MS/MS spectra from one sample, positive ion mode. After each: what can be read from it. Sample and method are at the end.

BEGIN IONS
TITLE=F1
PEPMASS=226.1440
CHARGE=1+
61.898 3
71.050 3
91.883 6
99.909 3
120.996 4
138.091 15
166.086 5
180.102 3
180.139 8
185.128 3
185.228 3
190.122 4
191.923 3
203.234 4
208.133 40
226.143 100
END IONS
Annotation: Likely formula C12H19NO3 ([M+H]+, ion C12H20NO3+). Confidence 0.93. It comes off at 1547 s.
Assigned peaks: 71.050 = C4H7O+; 138.091 = C8H12NO+; 166.086 = C9H12NO2+; 180.102 = C10H14NO2+; 180.139 = C11H18NO+; 190.122 = C12H16NO+; 208.133 = C12H18NO2+; 226.143 = precursor

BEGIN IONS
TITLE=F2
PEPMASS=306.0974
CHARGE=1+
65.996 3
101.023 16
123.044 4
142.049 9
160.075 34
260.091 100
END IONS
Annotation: Likely formula C15H15NO6 ([M+H]+, ion C15H16NO6+). Confidence 0.89. It comes off at 1546 s.
Assigned peaks: 101.023 = C4H5O3+; 142.049 = C6H8NO3+; 160.075 = C10H10NO+; 260.091 = C14H14NO4+

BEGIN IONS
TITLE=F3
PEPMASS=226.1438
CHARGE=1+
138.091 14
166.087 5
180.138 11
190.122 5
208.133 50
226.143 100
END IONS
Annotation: Likely formula C12H19NO3 ([M+H]+, ion C12H20NO3+). Confidence 0.95. It comes off at 1546 s.
Assigned peaks: 138.091 = C8H12NO+; 166.087 = C9H12NO2+; 180.138 = C11H18NO+; 190.122 = C12H16NO+; 208.133 = C12H18NO2+; 226.143 = precursor

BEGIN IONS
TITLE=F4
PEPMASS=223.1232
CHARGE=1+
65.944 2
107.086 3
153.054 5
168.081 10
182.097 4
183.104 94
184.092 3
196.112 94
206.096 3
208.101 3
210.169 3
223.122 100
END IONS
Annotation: Likely formula C15H14N2 ([M+H]+, ion C15H15N2+). Confidence 0.99. It comes off at 1547 s.
Assigned peaks: 168.081 = C12H10N+; 182.097 = C13H12N+; 196.112 = C14H14N+; 223.122 = precursor

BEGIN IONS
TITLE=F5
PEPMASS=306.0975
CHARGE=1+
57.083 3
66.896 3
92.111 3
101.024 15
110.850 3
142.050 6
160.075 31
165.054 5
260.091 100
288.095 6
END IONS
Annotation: Likely formula C15H15NO6 ([M+H]+, ion C15H16NO6+). Confidence 0.89. It comes off at 1547 s.
Assigned peaks: 101.024 = C4H5O3+; 142.050 = C6H8NO3+; 160.075 = C10H10NO+; 165.054 = C9H9O3+; 260.091 = C14H14NO4+

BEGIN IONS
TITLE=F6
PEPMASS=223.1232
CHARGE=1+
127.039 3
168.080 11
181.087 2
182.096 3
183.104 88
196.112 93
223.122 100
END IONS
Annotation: Likely formula C15H14N2 ([M+H]+, ion C15H15N2+). Confidence 0.99. It comes off at 1545 s.
Assigned peaks: 168.080 = C12H10N+; 196.112 = C14H14N+; 223.122 = precursor

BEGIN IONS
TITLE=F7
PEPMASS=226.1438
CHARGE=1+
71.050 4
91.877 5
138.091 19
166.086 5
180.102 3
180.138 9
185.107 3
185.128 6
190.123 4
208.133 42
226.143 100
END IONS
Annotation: Likely formula C12H19NO3 ([M+H]+, ion C12H20NO3+). Confidence 0.95. It comes off at 1543 s.
Assigned peaks: 71.050 = C4H7O+; 138.091 = C8H12NO+; 166.086 = C9H12NO2+; 180.102 = C10H14NO2+; 180.138 = C11H18NO+; 190.123 = C12H16NO+; 208.133 = C12H18NO2+; 226.143 = precursor

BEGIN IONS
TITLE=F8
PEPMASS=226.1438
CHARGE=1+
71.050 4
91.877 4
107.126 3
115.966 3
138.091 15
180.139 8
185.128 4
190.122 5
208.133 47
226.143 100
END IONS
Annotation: Likely formula C12H19NO3 ([M+H]+, ion C12H20NO3+). Confidence 0.95. It comes off at 1544 s.
Assigned peaks: 71.050 = C4H7O+; 138.091 = C8H12NO+; 180.139 = C11H18NO+; 190.122 = C12H16NO+; 208.133 = C12H18NO2+; 226.143 = precursor

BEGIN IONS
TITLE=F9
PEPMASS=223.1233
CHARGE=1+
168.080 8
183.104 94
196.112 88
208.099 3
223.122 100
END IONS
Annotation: Likely formula C15H14N2 ([M+H]+, ion C15H15N2+). Confidence 0.99. It comes off at 1544 s.
Assigned peaks: 168.080 = C12H10N+; 196.112 = C14H14N+; 223.122 = precursor

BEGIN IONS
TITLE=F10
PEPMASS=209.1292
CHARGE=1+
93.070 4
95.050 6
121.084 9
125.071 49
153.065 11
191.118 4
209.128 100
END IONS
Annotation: Composition C11H17N2O2+; not identified further. Confidence 0.97. It comes off at 1545 s.
Assigned peaks: 93.070 = C7H9+; 95.050 = C6H7O+; 125.071 = C6H9N2O+; 153.065 = C7H9N2O2+; 191.118 = C11H15N2O+; 209.128 = precursor

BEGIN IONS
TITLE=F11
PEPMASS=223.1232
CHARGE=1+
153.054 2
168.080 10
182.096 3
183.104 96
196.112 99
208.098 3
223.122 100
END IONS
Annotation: Likely formula C15H14N2 ([M+H]+, ion C15H15N2+). Confidence 0.99. It comes off at 1541 s.
Assigned peaks: 168.080 = C12H10N+; 196.112 = C14H14N+; 223.122 = precursor

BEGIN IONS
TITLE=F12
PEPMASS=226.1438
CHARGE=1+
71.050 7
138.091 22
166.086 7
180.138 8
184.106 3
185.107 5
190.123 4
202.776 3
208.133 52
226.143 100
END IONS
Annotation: Likely formula C12H19NO3 ([M+H]+, ion C12H20NO3+). Confidence 0.96. It comes off at 1542 s.
Assigned peaks: 71.050 = C4H7O+; 138.091 = C8H12NO+; 166.086 = C9H12NO2+; 180.138 = C11H18NO+; 190.123 = C12H16NO+; 208.133 = C12H18NO2+; 226.143 = precursor

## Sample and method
Sample origin: Streptomyces coelicolor
Acquired on: Diones UltiMate 3000
Study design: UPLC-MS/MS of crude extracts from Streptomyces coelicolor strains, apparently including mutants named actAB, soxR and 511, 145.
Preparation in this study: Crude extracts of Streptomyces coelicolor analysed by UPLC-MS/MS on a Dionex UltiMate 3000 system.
Data set: Streptomyces data August 2019
Keywords: Streptomyces
